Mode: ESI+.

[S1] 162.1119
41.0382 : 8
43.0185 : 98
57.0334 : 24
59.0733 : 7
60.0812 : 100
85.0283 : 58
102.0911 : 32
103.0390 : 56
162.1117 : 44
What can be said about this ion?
The ion is C7H16NO3+. RT = 20.9 min.
Fragment ions: 41.0382: C3H5+ | 43.0185: C2H3O+ | 57.0334: C3H5O+ | 60.0812: C3H10N+ | 85.0283: C4H5O2+ | 102.0911: C5H12NO+ | 103.0390: C4H7O3+ | 162.1117: C7H16NO3+ precursor

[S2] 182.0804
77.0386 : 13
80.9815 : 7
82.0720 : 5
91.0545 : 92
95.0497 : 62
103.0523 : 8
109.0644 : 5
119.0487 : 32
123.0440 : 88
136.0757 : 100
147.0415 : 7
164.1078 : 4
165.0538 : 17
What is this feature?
Tyrosine, C9H11NO3, [M+H]+, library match (level 2). SMILES NC(Cc1ccc(O)cc1)C(=O)O. RT = 21.2 min.
Fragment ions: 77.0386: C6H5+ phenyl | 91.0545: C7H7+ benzyl/tropylium | 95.0497: C6H7O+ (piece *c1ccc(O)cc1) | 109.0644: C7H9O+ (piece *Cc1ccc(O)cc1) | 119.0487: C8H7O+ | 123.0440: C7H7O2+ | 136.0757: C8H10NO+ tyrosine immonium | 165.0538: C9H9O3+

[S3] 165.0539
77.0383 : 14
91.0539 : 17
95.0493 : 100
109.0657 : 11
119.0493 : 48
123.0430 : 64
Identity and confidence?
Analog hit: Tropic acid | O=C(O)C(CO)c1ccccc1 | [M+H-H2O]+ | delta +15.9949 | +O. (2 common, 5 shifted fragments) That gives C9H9O3+. Likely change: an extra oxygen (hydroxylated or oxidized form). The scaffold is a hypothesis. Co-elutes with S2, which gives this ion as a fragment: possibly formed in the source. RT = 21.3 min.
Fragment ions: 77.0383: C6H5+ | 91.0539: C7H7+ | 95.0493: C6H7O+ | 119.0493: C8H7O+ | 123.0430: C7H7O2+

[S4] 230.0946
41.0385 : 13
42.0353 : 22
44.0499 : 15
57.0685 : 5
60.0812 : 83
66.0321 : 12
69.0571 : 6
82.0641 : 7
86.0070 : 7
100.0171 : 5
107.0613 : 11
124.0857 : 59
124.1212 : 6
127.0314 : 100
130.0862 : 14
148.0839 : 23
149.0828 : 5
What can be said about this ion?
The ion is C9H16N3O2S+. RT = 22.5 min.
Fragment ions: 41.0385: C3H5+ | 44.0499: C2H6N+ | 60.0812: C3H10N+ | 82.0641: C5H8N+ | 127.0314: C5H7N2S+ | 130.0862: C6H12NO2+

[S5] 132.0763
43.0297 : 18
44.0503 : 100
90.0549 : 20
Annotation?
[M+H]+ of C4H9N3O2: Creatine, CN(CC(=O)O)C(=N)N. Likely class: Carboxylic acids and derivatives. RT = 23.8 min.
Fragment ions: 44.0503: C2H6N+ | 90.0549: C3H8NO2+
Chance of each structure for C4H9N3O2 [M+H]+: Creatine, CN(CC(=O)O)C(=N)N: 91% | something else: 9%

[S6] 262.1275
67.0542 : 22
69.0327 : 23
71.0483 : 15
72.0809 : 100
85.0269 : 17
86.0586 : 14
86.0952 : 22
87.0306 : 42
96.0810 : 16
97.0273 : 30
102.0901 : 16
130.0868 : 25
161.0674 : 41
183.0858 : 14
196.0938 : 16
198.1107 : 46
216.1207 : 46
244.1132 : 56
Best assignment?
The ion is C11H20NO6+. RT = 24.2 min.
Fragment ions: 67.0542: C5H7+ | 69.0327: C4H5O+ | 71.0483: C4H7O+ | 72.0809: C4H10N+ | 96.0810: C6H10N+ | 97.0273: C5H5O2+ | 130.0868: C6H12NO2+ | 183.0858: C6H15O6+
Chance of each structure for C11H21NO7 [M+H-H2O]+: N-(1-Deoxy-1-fructosyl)valine, CC(C)C(NCC1(O)OC(CO)C(O)C1O)C(=O)O: 7% | CC(C)C(NCC(=O)C(O)C(O)C(O)CO)C(=O)O: 7% | N-(1-deoxy-fructopyranos-1-yl)-valine betaine, CC(C)C(NCC1(O)OCC(O)C(O)C1O)C(=O)O: 4% | something else: 82%

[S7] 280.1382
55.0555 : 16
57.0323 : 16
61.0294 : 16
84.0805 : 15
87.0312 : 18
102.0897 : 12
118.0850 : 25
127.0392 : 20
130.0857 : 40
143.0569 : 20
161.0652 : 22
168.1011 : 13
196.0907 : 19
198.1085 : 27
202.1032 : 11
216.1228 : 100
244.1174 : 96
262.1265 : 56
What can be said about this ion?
Likely formula C11H21NO7 ([M+H]+, ion C11H22NO7+). Likely class: Carboxylic acids and derivatives. RT = 24.2 min.
Fragment ions: 84.0805: C5H10N+ | 118.0850: C5H12NO2+ | 127.0392: C6H7O3+ | 130.0857: C6H12NO2+ | 168.1011: C9H14NO2+ | 216.1228: C10H18NO4+ | 244.1174: C11H18NO5+ | 262.1265: C11H20NO6+
Chance of each structure for C11H21NO7 [M+H]+: CC(C)C(NCC(=O)C(O)C(O)C(O)CO)C(=O)O: 22% | N-(1-Deoxy-1-fructosyl)valine, CC(C)C(NCC1(O)OC(CO)C(O)C1O)C(=O)O: 20% | N-(1-deoxy-fructopyranos-1-yl)-valine betaine, CC(C)C(NCC1(O)OCC(O)C(O)C1O)C(=O)O: 19% | CC(C)C(NC(C=O)C(O)C(O)C(O)CO)C(=O)O: 8% | something else: 31%

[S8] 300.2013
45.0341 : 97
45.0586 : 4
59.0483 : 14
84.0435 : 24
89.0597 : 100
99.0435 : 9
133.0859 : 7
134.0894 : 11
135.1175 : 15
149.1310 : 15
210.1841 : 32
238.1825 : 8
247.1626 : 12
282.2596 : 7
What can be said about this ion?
The ion is C12H30NO7+. Likely class: Organooxygen compounds. RT = 24.3 min.
Fragment ions: 45.0341: C2H5O+ | 59.0483: C3H7O+ | 89.0597: C4H9O2+ | 99.0435: C5H7O2+ | 133.0859: C6H13O3+ | 135.1175: C10H15+

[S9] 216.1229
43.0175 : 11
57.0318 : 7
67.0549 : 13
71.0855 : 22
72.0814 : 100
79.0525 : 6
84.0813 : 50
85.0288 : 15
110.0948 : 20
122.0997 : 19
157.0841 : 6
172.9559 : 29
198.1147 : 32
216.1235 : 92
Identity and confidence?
The ion is C10H18NO4+. RT = 24.4 min.
Fragment ions: 43.0175: C2H3O+ | 67.0549: C5H7+ | 71.0855: C5H11+ | 72.0814: C4H10N+ | 84.0813: C5H10N+ | 85.0288: C4H5O2+ | 216.1235: C10H18NO4+ precursor
Chance of each structure for C10H17NO4 [M+H]+: methyl (2S)-3-methyl-2-(3-oxobutanoylamino)butanoate, COC(=O)C(NC(=O)CC(C)=O)C(C)C: 7% | 6-[(2-hydroxy-2-methylpropyl)amino]-6-oxohex-4-enoic acid, CC(C)(O)CNC(=O)C=CCCC(=O)O: 3% | something else: 90%

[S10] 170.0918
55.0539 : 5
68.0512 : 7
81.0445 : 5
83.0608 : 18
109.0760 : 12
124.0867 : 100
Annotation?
1-Methyl-L-histidine, Cn1cnc(CC(N)C(=O)O)c1 or a close isomer (C7H11N3O2, [M+H]+). RT = 27.1 min.
Fragment ions: 55.0539: C4H7+ | 81.0445: C4H5N2+ | 83.0608: C4H7N2+ | 109.0760: C6H9N2+ | 124.0867: C6H10N3+
Chance of each structure for C7H11N3O2 [M+H]+: 1-Methyl-L-histidine, Cn1cnc(CC(N)C(=O)O)c1: 44% | something else: 56%

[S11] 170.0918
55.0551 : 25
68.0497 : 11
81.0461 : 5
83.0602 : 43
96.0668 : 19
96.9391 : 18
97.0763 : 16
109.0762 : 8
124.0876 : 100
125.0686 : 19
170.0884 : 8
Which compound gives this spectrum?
1-Methyl-L-histidine, Cn1cnc(CC(N)C(=O)O)c1 or a close isomer (C7H11N3O2, [M+H]+). RT = 27.6 min.
Fragment ions: 68.0497: C4H6N+ | 83.0602: C4H7N2+ | 97.0763: C5H9N2+ | 109.0762: C6H9N2+ | 124.0876: C6H10N3+
Chance of each structure for C7H11N3O2 [M+H]+: 1-Methyl-L-histidine, Cn1cnc(CC(N)C(=O)O)c1: 43% | something else: 57%

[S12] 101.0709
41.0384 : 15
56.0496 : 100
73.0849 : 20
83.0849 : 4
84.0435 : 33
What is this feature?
The ion is C4H9N2O+. RT = 27.9 min.
Fragment ions: 41.0384: C3H5+ | 56.0496: C3H6N+ | 84.0435: C4H6NO+

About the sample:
Organism or sample type: Homo sapiens
Instrument: 6545 Q-TOF LC/MS
Data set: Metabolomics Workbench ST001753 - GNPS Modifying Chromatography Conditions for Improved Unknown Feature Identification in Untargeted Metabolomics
Keywords: GNPS
